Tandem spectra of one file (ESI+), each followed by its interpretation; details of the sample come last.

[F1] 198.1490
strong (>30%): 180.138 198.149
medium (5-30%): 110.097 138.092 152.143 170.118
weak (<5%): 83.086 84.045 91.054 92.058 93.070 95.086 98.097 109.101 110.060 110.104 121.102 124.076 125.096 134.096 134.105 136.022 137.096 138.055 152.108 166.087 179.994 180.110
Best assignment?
The ion is C11H20NO2+. Confidence 1.00. It comes off at 5.5 min.
Peak formulas, by exact mass: 84.045 C4H6NO+ (loss of C7H14O) | 109.101 C8H13+ (loss of C3H7NO2) | 110.097 C7H12N+ (loss of C4H8O2) | 124.076 C7H10NO+ (loss of C4H10O) | 137.096 C9H13O+ (loss of C2H7NO) | 138.092 C8H12NO+ (loss of C3H8O) | 152.108 C9H14NO+ (loss of C2H6O) | 152.143 C10H18N+ (loss of CH2O2) | 170.118 C9H16NO2+ (loss of C2H4) | 180.138 C11H18NO+ (loss of H2O) | 198.149 C11H20NO2+ (precursor)

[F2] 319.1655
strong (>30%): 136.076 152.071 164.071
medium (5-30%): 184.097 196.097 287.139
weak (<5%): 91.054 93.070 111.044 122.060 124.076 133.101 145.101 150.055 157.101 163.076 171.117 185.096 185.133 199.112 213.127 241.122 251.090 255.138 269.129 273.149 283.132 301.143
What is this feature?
Likely formula C17H22N2O4 ([M+H]+, ion C17H23N2O4+). Confidence 0.91. It comes off at 5.5 min.
Peak formulas, by exact mass: 124.076 C7H10NO+ (loss of C10H13NO3) | 136.076 C8H10NO+ (loss of C9H13NO3) | 152.071 C8H10NO2+ (loss of C9H13NO2) | 164.071 C9H10NO2+ (loss of C8H13NO2) | 184.097 C9H14NO3+ (loss of C8H9NO) | 196.097 C10H14NO3+ (loss of C7H9NO) | 287.139 C16H19N2O3+ (loss of CH4O)

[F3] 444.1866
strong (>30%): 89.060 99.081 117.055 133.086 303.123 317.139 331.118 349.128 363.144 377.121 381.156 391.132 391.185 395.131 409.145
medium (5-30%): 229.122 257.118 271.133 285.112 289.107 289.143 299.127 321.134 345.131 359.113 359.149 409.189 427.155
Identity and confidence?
The ion is C20H30NO10+. Confidence 0.98. It comes off at 5.5 min.
Peak formulas, by exact mass: 89.060 C4H9O2+ | 99.081 C6H11O+ | 117.055 C5H9O3+ | 133.086 C6H13O3+ | 229.122 C15H17O2+ | 271.133 C17H19O3+ (loss of C3H11NO7) | 285.112 C17H17O4+ (loss of C3H13NO6) | 289.143 C17H21O4+ (loss of C3H9NO6) | 299.127 C18H19O4+ (loss of C2H11NO6) | 303.123 C17H19O5+ (loss of C3H11NO5) | 317.139 C18H21O5+ (loss of C2H9NO5) | 321.134 C17H21O6+ (loss of C3H9NO4) | 331.118 C18H19O6+ (loss of C2H11NO4) | 349.128 C18H21O7+ (loss of C2H9NO3) | 359.113 C19H19O7+ (loss of CH11NO3) | 363.144 C19H23O7+ (loss of CH7NO3) | 381.156 C19H25O8+ (loss of CH5NO2) | 391.185 C17H29NO9+•

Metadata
Study organism: Coral reef
Study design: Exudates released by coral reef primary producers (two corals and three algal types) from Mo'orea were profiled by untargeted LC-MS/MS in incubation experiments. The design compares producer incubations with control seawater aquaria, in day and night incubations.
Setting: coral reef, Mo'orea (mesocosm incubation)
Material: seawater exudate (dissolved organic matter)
Study: IIN - Coral Reef Metabolites Moorea
